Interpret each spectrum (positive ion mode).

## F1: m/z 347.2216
mz=65.9658 int=35
mz=85.0649 int=796 (C5H9O+)
mz=107.0850 int=60 (C8H11+)
mz=195.1179 int=48
mz=269.1897 int=186 (C19H25O+ (C2H6O3 lost))
mz=311.1989 int=170
mz=329.2108 int=64 (C21H29O3+ (H2O lost))
mz=347.2212 int=1000 (precursor)
Interpretation: C21H31O4+; most likely C21H30O4 as [M+H]+. No structure assigned. Class: Steroids and steroid derivatives. Eluted at 4.4 min.
Candidates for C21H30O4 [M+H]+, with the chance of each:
- CC(=O)C1CCC2C3=CC(=O)C4CC(O)C(O)CC4(C)C3CCC12C: 6%
- CC(=O)C1CCC2C3C(=O)C=C4CC(O)CCC4(C)C3C(O)CC12C: 6%
- 6beta,11alpha-Dihydroxyprogesterone, CC(=O)C1CCC2C3CC(O)C4=CC(=O)CCC4(C)C3C(O)CC12C: 6%
- CC(=O)C1CCC2C3CC(O)C4=CC(=O)CCC4(C)C3(O)CCC12C: 6%
- CC(=O)C1CCC2C3CC(O)C4=CC(=O)CC(O)C4(C)C3CCC12C: 3%
- not listed: 73%

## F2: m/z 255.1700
mz=97.0284 int=69 (C5H5O2+)
mz=114.0551 int=44 (C5H8NO2+)
mz=129.0658 int=90 (C5H9N2O2+)
mz=157.0608 int=1000 (C6H9N2O3+ (C7H14 lost))
mz=185.0919 int=194 (C8H13N2O3+ (C5H10 lost))
mz=227.1391 int=236 (C11H19N2O3+ (C2H4 lost))
mz=255.1711 int=89 (precursor)
Interpretation: C13H23N2O3+; most likely C13H22N2O3 as [M+H]+. No structure assigned. Class: Diazines. Eluted at 4.4 min.
Candidates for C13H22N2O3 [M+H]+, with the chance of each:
- 1,5-diethyl-5-pentan-2-yl-1,3-diazinane-2,4,6-trione, CCCC(C)C1(CC)C(=O)NC(=O)N(CC)C1=O: 13%
- 5,5-diethyl-1-pentan-3-yl-1,3-diazinane-2,4,6-trione, CCC(CC)N1C(=O)NC(=O)C(CC)(CC)C1=O: 4%
- not listed: 83%

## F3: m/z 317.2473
mz=102.1075 int=63
mz=107.0856 int=135 (C8H11+)
mz=135.1167 int=124 (C10H15+)
mz=149.1326 int=165 (C11H17+)
mz=171.0211 int=68
mz=255.2116 int=82
mz=281.3112 int=82
mz=317.2471 int=1000 (precursor)
Interpretation: Ion formula C21H33O2+; adduct and structure open. Eluted at 4.4 min.
Candidates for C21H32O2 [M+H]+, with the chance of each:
- 3-Ethynyl-5alpha-androstane-3beta,17beta-diol, C#CC1(O)CCC2(C)C(CCC3C4CCC(O)C4(C)CCC32)C1: 16%
- CC(=O)OC1CCC2C3CCC4CC=CCC4(C)C3CCC12C: 14%
- CC12CC=CCC1CCC1C2CCC2(C)C1CCC21OCCO1: 11%
- COC(=O)C1CCC2C3CCC4=CCCCC4(C)C3CCC12C: 7%
- not listed: 52%

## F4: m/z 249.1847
mz=79.0544 int=159 (C6H7+)
mz=91.0542 int=139 (C7H7+)
mz=93.0699 int=488 (C7H9+)
mz=107.0855 int=219 (C8H11+)
mz=121.1011 int=788 (C9H13+)
mz=123.0440 int=296 (C7H7O2+)
mz=133.1014 int=142 (C10H13+)
mz=135.1167 int=347 (C10H15+)
mz=137.0958 int=183 (C9H13O+)
mz=249.1848 int=1000 (precursor)
Interpretation: Ion formula C16H25O2+; adduct and structure open. Eluted at 4.4 min.

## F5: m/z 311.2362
mz=95.0857 int=85 (C7H11+)
mz=126.9918 int=69
mz=180.8606 int=62
mz=207.8515 int=60
mz=217.1583 int=115 (C15H21O+ (C7H10 lost))
mz=241.1946 int=125 (C18H25+ (C4H6O lost))
mz=253.1943 int=263 (C19H25+ (C3H6O lost))
mz=293.2254 int=368 (C22H29+ (H2O lost))
mz=311.2364 int=1000 (precursor)
Interpretation: Ion formula C22H31O+; adduct and structure open. Eluted at 4.5 min.

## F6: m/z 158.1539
mz=57.0704 int=120 (C4H9+)
mz=70.0654 int=30 (C4H8N+ (C5H12O lost))
mz=88.0758 int=36 (C4H10NO+ (C5H10 lost))
mz=97.0282 int=35
mz=98.0316 int=19
mz=102.0913 int=422 (C5H12NO+ (C4H8 lost))
mz=117.9595 int=23
mz=125.0022 int=24
mz=158.1539 int=1000 (precursor)
Interpretation: C9H20NO+; most likely C9H19NO as [M+H]+. No structure assigned. Eluted at 4.6 min.

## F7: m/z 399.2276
mz=83.0858 int=49 (C6H11+)
mz=107.0492 int=253 (C7H7O+)
mz=108.0806 int=196 (C7H10N+)
mz=126.0911 int=123 (C7H12NO+)
mz=150.0914 int=184 (C9H12NO+)
mz=168.1019 int=1000 (C9H14NO2+)
mz=214.1228 int=125 (C14H16NO+)
mz=274.1433 int=580 (C16H20NO3+)
mz=275.1748 int=224 (C16H23N2O2+)
mz=293.1860 int=300 (C16H25N2O3+)
Interpretation: C23H31N2O4+; most likely C23H30N2O4 as [M+H]+. No structure assigned. Eluted at 4.6 min.

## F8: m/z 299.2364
mz=95.0855 int=192 (C7H11+)
mz=119.0857 int=84 (C9H11+)
mz=133.1012 int=83 (C10H13+)
mz=145.1011 int=193 (C11H13+)
mz=159.1168 int=174 (C12H15+)
mz=161.1322 int=93 (C12H17+)
mz=187.1476 int=192 (C14H19+)
mz=271.2054 int=400 (C19H27O+ (C2H4 lost))
mz=281.2257 int=581 (C21H29+ (H2O lost))
mz=299.2359 int=1000 (precursor)
Interpretation: Ion formula C21H31O+; adduct and structure open. Class: Steroids and steroid derivatives. Eluted at 4.6 min.

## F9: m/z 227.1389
mz=90.9765 int=261
mz=97.0283 int=176 (C5H5O2+)
mz=114.0547 int=113 (C5H8NO2+)
mz=129.0656 int=123 (C5H9N2O2+ (C6H10O lost))
mz=157.0606 int=1000 (C6H9N2O3+ (C5H10 lost))
mz=227.1400 int=45 (precursor)
Interpretation: C11H19N2O3+; most likely C11H18N2O3 as [M+H]+. No structure assigned. Class: Azolidines. Eluted at 4.7 min.
Candidates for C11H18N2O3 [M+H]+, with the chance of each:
- pentobarbital, CCCC(C)C1(CC)C(=O)NC(=O)NC1=O: 30%
- 5-ethyl-5-pentan-3-yl-1,3-diazinane-2,4,6-trione, CCC(CC)C1(CC)C(=O)NC(=O)NC1=O: 7%
- Amobarbital, CCC1(CCC(C)C)C(=O)N=C(O)NC1=O: 4%
- 5-ethyl-5-(2-methylbutan-2-yl)-1,3-diazinane-2,4,6-trione, CCC(C)(C)C1(CC)C(=O)NC(=O)NC1=O: 3%
- not listed: 56%

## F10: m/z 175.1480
mz=81.0702 int=107 (C6H9+ (C7H10 lost))
mz=91.0542 int=143 (C7H7+ (C6H12 lost))
mz=93.0698 int=125 (C7H9+ (C6H10 lost))
mz=105.0700 int=138 (C8H9+ (C5H10 lost))
mz=107.0857 int=43 (C8H11+ (C5H8 lost))
mz=119.0855 int=328 (C9H11+ (C4H8 lost))
mz=133.1010 int=308 (C10H13+ (C3H6 lost))
mz=147.1167 int=144 (C11H15+ (C2H4 lost))
mz=151.9377 int=49
mz=175.1481 int=1000 (precursor)
Interpretation: Ion formula C13H19+; adduct and structure open. Eluted at 4.7 min.
Candidates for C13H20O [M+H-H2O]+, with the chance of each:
- 2,5,5-trimethyl-1,3,6,7-tetrahydronaphthalen-2-ol, CC1(O)CC=C2C(=CCCC2(C)C)C1: 12%
- CC1=CC2=CC(O)CC(C)(C)C2CC1 (in silico): 3%
- not listed: 85%

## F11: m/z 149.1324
mz=67.0546 int=38 (C5H7+ (C6H10 lost))
mz=69.0703 int=100 (C5H9+ (C6H8 lost))
mz=79.0547 int=128 (C6H7+ (C5H10 lost))
mz=81.0699 int=290 (C6H9+ (C5H8 lost))
mz=91.0545 int=39 (C7H7+ (C4H10 lost))
mz=93.0698 int=874 (C7H9+ (C4H8 lost))
mz=107.0855 int=424 (C8H11+ (C3H6 lost))
mz=121.0281 int=39
mz=121.1012 int=227 (C9H13+ (C2H4 lost))
mz=149.1325 int=1000 (precursor)
Interpretation: Ion formula C11H17+; adduct and structure open. Eluted at 4.9 min.

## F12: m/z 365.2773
mz=126.0525 int=605 (C4H9NNaO2+)
mz=240.2318 int=322 (C15H30NO+)
mz=262.2138 int=407 (C15H29NNaO+)
mz=307.2713 int=597 (C17H36N2NaO+ (C2H2O2 lost))
mz=308.2772 int=26
mz=365.2772 int=1000 (precursor)
Interpretation: Lauramidopropyl betaine, CCCCCCCCCCCC(=O)NCCC[N+](C)(C)CC(=O)[O-] or a close isomer (C19H38N2O3, [M+Na]+). Class: Carboxylic acids and derivatives. Eluted at 4.9 min.
Candidates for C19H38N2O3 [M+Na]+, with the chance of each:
- Lauramidopropyl betaine, CCCCCCCCCCCC(=O)NCCC[N+](C)(C)CC(=O)[O-]: 94%
- not listed: 6%

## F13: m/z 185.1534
mz=55.0547 int=53 (C4H7+)
mz=69.0702 int=1000 (C5H9+)
mz=84.9597 int=105
mz=87.0805 int=67 (C5H11O+ (C6H10O lost))
mz=97.1011 int=65 (C7H13+ (C4H8O2 lost))
mz=111.1167 int=748 (C8H15+ (C3H6O2 lost))
mz=139.1116 int=85 (C9H15O+ (C2H6O lost))
mz=157.1222 int=137 (C9H17O2+ (C2H4 lost))
mz=185.1536 int=133 (precursor)
Interpretation: Ion formula C11H21O2+; adduct and structure open. Eluted at 5.0 min.

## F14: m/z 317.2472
mz=81.0700 int=59 (C6H9+)
mz=93.0697 int=69 (C7H9+)
mz=95.0853 int=107 (C7H11+)
mz=107.0853 int=98 (C8H11+)
mz=147.1165 int=74 (C11H15+)
mz=149.1326 int=115 (C11H17+)
mz=161.1323 int=118 (C12H17+)
mz=281.2265 int=102 (C21H29+ (2 H2O lost))
mz=299.2350 int=75
mz=317.2468 int=1000 (precursor)
Interpretation: Ion formula C21H33O2+; adduct and structure open. Class: Steroids and steroid derivatives. Eluted at 5.0 min.
Candidates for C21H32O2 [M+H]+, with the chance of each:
- CC(=O)C1=CCC2C3CCC4CC(O)CCC4(C)C3CCC12C: 23%
- CC(=O)C1CC(=O)C2C3CCC4CCCCC4(C)C3CCC12C: 3%
- not listed: 74%

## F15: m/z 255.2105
mz=95.0857 int=46 (C7H11+)
mz=109.1016 int=78 (C8H13+)
mz=145.1015 int=125 (C11H13+)
mz=147.1172 int=47 (C11H15+)
mz=159.1173 int=94 (C12H15+ (C7H12 lost))
mz=171.1175 int=106 (C13H15+ (C6H12 lost))
mz=185.1329 int=149 (C14H17+ (C5H10 lost))
mz=199.1477 int=204 (C15H19+ (C4H8 lost))
mz=213.1645 int=98 (C16H21+ (C3H6 lost))
mz=255.2104 int=1000 (precursor)
Interpretation: Ion formula C19H27+; adduct and structure open. Eluted at 5.1 min.

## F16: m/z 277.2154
mz=67.0545 int=160 (C5H7+)
mz=79.0544 int=137 (C6H7+)
mz=81.0700 int=284 (C6H9+)
mz=93.0698 int=308 (C7H9+)
mz=107.0855 int=156 (C8H11+)
mz=121.1012 int=1000 (C9H13+)
mz=123.0440 int=796 (C7H7O2+)
mz=135.1164 int=723 (C10H15+)
mz=149.1326 int=99 (C11H17+)
mz=277.2155 int=809 (precursor)
Interpretation: Ion formula C18H29O2+; adduct and structure open. Class: Fatty Acyls. Eluted at 5.1 min.

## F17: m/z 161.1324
mz=69.0702 int=35 (C5H9+ (C7H8 lost))
mz=81.0699 int=158 (C6H9+ (C6H8 lost))
mz=91.0541 int=169 (C7H7+ (C5H10 lost))
mz=93.0700 int=84 (C7H9+ (C5H8 lost))
mz=95.0855 int=45 (C7H11+ (C5H6 lost))
mz=105.0698 int=435 (C8H9+ (C4H8 lost))
mz=107.0854 int=40 (C8H11+ (C4H6 lost))
mz=119.0855 int=459 (C9H11+ (C3H6 lost))
mz=133.1012 int=292 (C10H13+ (C2H4 lost))
mz=161.1325 int=1000 (precursor)
Interpretation: Ion formula C12H17+; adduct and structure open. Eluted at 5.1 min.

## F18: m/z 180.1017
mz=56.9652 int=79
mz=116.9718 int=65
mz=120.0807 int=152 (C8H10N+ (C2H4O2 lost))
mz=121.0886 int=102 (C8H11N+•)
mz=121.1010 int=43 (C9H13+ (CHNO2 lost))
mz=136.1123 int=46 (C9H14N+ (CO2 lost))
mz=138.0911 int=164 (C8H12NO+ (C2H2O lost))
mz=156.9692 int=38
mz=162.0913 int=70 (C10H12NO+ (H2O lost))
mz=180.1017 int=1000 (precursor)
Interpretation: Ion formula C10H14NO2+; adduct and structure open. Eluted at 5.1 min.

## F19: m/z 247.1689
mz=81.0700 int=234 (C6H9+)
mz=95.0855 int=231 (C7H11+)
mz=105.0697 int=337 (C8H9+)
mz=107.0853 int=276 (C8H11+)
mz=119.0855 int=521 (C9H11+)
mz=133.1010 int=271 (C10H13+)
mz=147.1168 int=407 (C11H15+)
mz=187.1481 int=495 (C14H19+ (C2H4O2 lost))
mz=211.1479 int=337 (C16H19+ (2 H2O lost))
mz=247.1688 int=1000 (precursor)
Interpretation: Ion formula C16H23O2+; adduct and structure open. Eluted at 5.1 min.

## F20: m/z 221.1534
mz=81.0700 int=160 (C6H9+)
mz=93.0700 int=165 (C7H9+)
mz=105.0698 int=169 (C8H9+)
mz=107.0855 int=359 (C8H11+)
mz=119.0855 int=152 (C9H11+)
mz=159.1168 int=176 (C12H15+ (C2H6O2 lost))
mz=161.1324 int=1000 (C12H17+ (C2H4O2 lost))
mz=185.1324 int=193 (C14H17+ (2 H2O lost))
mz=203.1429 int=317 (C14H19O+ (H2O lost))
mz=221.1535 int=553 (precursor)
Interpretation: Ion formula C14H21O2+; adduct and structure open. Eluted at 5.1 min.

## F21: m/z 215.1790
mz=95.0855 int=82 (C7H11+)
mz=105.0699 int=110 (C8H9+)
mz=107.0854 int=86 (C8H11+)
mz=119.0855 int=106 (C9H11+ (C7H12 lost))
mz=121.1014 int=101 (C9H13+ (C7H10 lost))
mz=133.1015 int=148 (C10H13+ (C6H10 lost))
mz=145.1006 int=115 (C11H13+ (C5H10 lost))
mz=159.1169 int=161 (C12H15+ (C4H8 lost))
mz=173.1325 int=78 (C13H17+ (C3H6 lost))
mz=215.1794 int=1000 (precursor)
Interpretation: Ion formula C16H23+; adduct and structure open. Eluted at 5.1 min.

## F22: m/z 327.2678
mz=95.0856 int=89 (C7H11+)
mz=107.0855 int=149 (C8H11+)
mz=147.1165 int=127 (C11H15+)
mz=149.1322 int=135 (C11H17+)
mz=161.1322 int=185 (C12H17+)
mz=201.1637 int=174 (C15H21+)
mz=215.1793 int=1000 (C16H23+)
mz=216.1831 int=106
mz=309.2567 int=312 (C23H33+ (H2O lost))
mz=327.2676 int=848 (precursor)
Interpretation: Ion formula C23H35O+; adduct and structure open. Class: Steroids and steroid derivatives. Eluted at 5.1 min.
Candidates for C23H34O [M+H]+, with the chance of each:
- C=C1C=CCC23CCC4C(CCC5CC(O)CCC54C)C2CCC13: 7%
- C#CC(C)C1CCC2C3CC=C4CC(O)CCC4(C)C3CCC12C: 6%
- CC1CC(O)CC2CCC3=C4CCC5CCCCC5C4=CCC3C12: 3%
- not listed: 84%

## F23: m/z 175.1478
mz=91.0543 int=94 (C7H7+ (C6H12 lost))
mz=93.0698 int=141 (C7H9+ (C6H10 lost))
mz=95.0854 int=85 (C7H11+ (C6H8 lost))
mz=105.0699 int=109 (C8H9+ (C5H10 lost))
mz=119.0852 int=396 (C9H11+ (C4H8 lost))
mz=133.1009 int=130 (C10H13+ (C3H6 lost))
mz=133.9270 int=105
mz=147.1168 int=74 (C11H15+ (C2H4 lost))
mz=151.9378 int=283
mz=175.1481 int=1000 (precursor)
Interpretation: Ion formula C13H19+; adduct and structure open. Eluted at 5.2 min.

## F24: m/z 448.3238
mz=75.0265 int=1000 (C3H7S+)
mz=92.0528 int=306 (C3H10NS+)
mz=107.0854 int=50 (C8H11+)
mz=147.1169 int=84 (C11H15+)
mz=161.1328 int=90 (C12H17+)
mz=321.2570 int=98 (C24H33+)
mz=339.2682 int=123 (C24H35O+)
mz=430.3125 int=363 (C27H44NOS+ (H2O lost))
mz=431.3152 int=51
mz=448.3237 int=261 (precursor)
Interpretation: Tentative composition C27H46NO2S+. Eluted at 5.3 min.

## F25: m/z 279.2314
mz=67.0545 int=663 (C5H7+)
mz=81.0700 int=991 (C6H9+)
mz=93.0699 int=244 (C7H9+)
mz=95.0855 int=1000 (C7H11+)
mz=109.1011 int=537 (C8H13+)
mz=121.1011 int=328 (C9H13+)
mz=123.1166 int=286 (C9H15+)
mz=135.1167 int=292 (C10H15+)
mz=261.2208 int=307 (C18H29O+ (H2O lost))
mz=279.2314 int=960 (precursor)
Interpretation: Ion formula C18H31O2+; adduct and structure open. Class: Fatty Acyls. Eluted at 5.3 min.

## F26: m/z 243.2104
mz=95.0855 int=96 (C7H11+)
mz=121.1013 int=111 (C9H13+)
mz=131.0855 int=109 (C10H11+)
mz=133.1011 int=125 (C10H13+)
mz=135.1165 int=112 (C10H15+)
mz=147.1165 int=212 (C11H15+ (C7H12 lost))
mz=161.1330 int=186 (C12H17+ (C6H10 lost))
mz=173.1325 int=111 (C13H17+ (C5H10 lost))
mz=187.1483 int=90 (C14H19+ (C4H8 lost))
mz=243.2106 int=1000 (precursor)
Interpretation: Ion formula C18H27+; adduct and structure open. Eluted at 5.3 min.

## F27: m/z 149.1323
mz=67.0546 int=93 (C5H7+ (C6H10 lost))
mz=69.0703 int=77 (C5H9+ (C6H8 lost))
mz=79.0544 int=137 (C6H7+ (C5H10 lost))
mz=81.0698 int=430 (C6H9+ (C5H8 lost))
mz=91.0544 int=61 (C7H7+ (C4H10 lost))
mz=93.0698 int=681 (C7H9+ (C4H8 lost))
mz=107.0855 int=361 (C8H11+ (C3H6 lost))
mz=121.0284 int=282
mz=121.1010 int=375 (C9H13+ (C2H4 lost))
mz=149.1325 int=1000 (precursor)
Interpretation: Ion formula C11H17+; adduct and structure open. Eluted at 5.3 min.

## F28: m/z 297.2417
mz=67.0547 int=539 (C5H7+)
mz=81.0700 int=956 (C6H9+)
mz=95.0855 int=1000 (C7H11+)
mz=109.1014 int=604 (C8H13+)
mz=121.1012 int=354 (C9H13+)
mz=123.1166 int=280 (C9H15+)
mz=135.1169 int=321 (C10H15+)
mz=232.9277 int=480
mz=279.2313 int=812 (C18H31O2+ (H2O lost))
mz=297.2396 int=438 (precursor)
Interpretation: Ion formula C18H33O3+; adduct and structure open. Eluted at 5.3 min.

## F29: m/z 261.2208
mz=81.0701 int=178 (C6H9+)
mz=93.0698 int=168 (C7H9+)
mz=95.0855 int=171 (C7H11+)
mz=107.0858 int=252 (C8H11+)
mz=121.1011 int=413 (C9H13+)
mz=135.1166 int=303 (C10H15+)
mz=147.1166 int=250 (C11H15+)
mz=161.1324 int=167 (C12H17+)
mz=243.2106 int=217 (C18H27+ (H2O lost))
mz=261.2208 int=1000 (precursor)
Interpretation: Ion formula C18H29O+; adduct and structure open. Eluted at 5.3 min.

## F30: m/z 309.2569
mz=107.0855 int=69 (C8H11+)
mz=145.1011 int=512 (C11H13+)
mz=147.1167 int=88 (C11H15+)
mz=149.1324 int=197 (C11H17+)
mz=161.1323 int=72 (C12H17+)
mz=199.1477 int=104 (C15H19+)
mz=201.1634 int=99 (C15H21+)
mz=213.1636 int=83 (C16H21+ (C7H12 lost))
mz=215.1794 int=101 (C16H23+ (C7H10 lost))
mz=309.2571 int=1000 (precursor)
Interpretation: Ion formula C23H33+; adduct and structure open. May be an in-source fragment. Eluted at 5.4 min.

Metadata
Source: Rattus
Acquired on: Q Exactive
Preparation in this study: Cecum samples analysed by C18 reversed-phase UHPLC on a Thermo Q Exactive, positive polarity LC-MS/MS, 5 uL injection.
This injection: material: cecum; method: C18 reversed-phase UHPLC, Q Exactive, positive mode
Title: SEED - Rat Cecum
Tags: SEED, CMI, rat, cecum
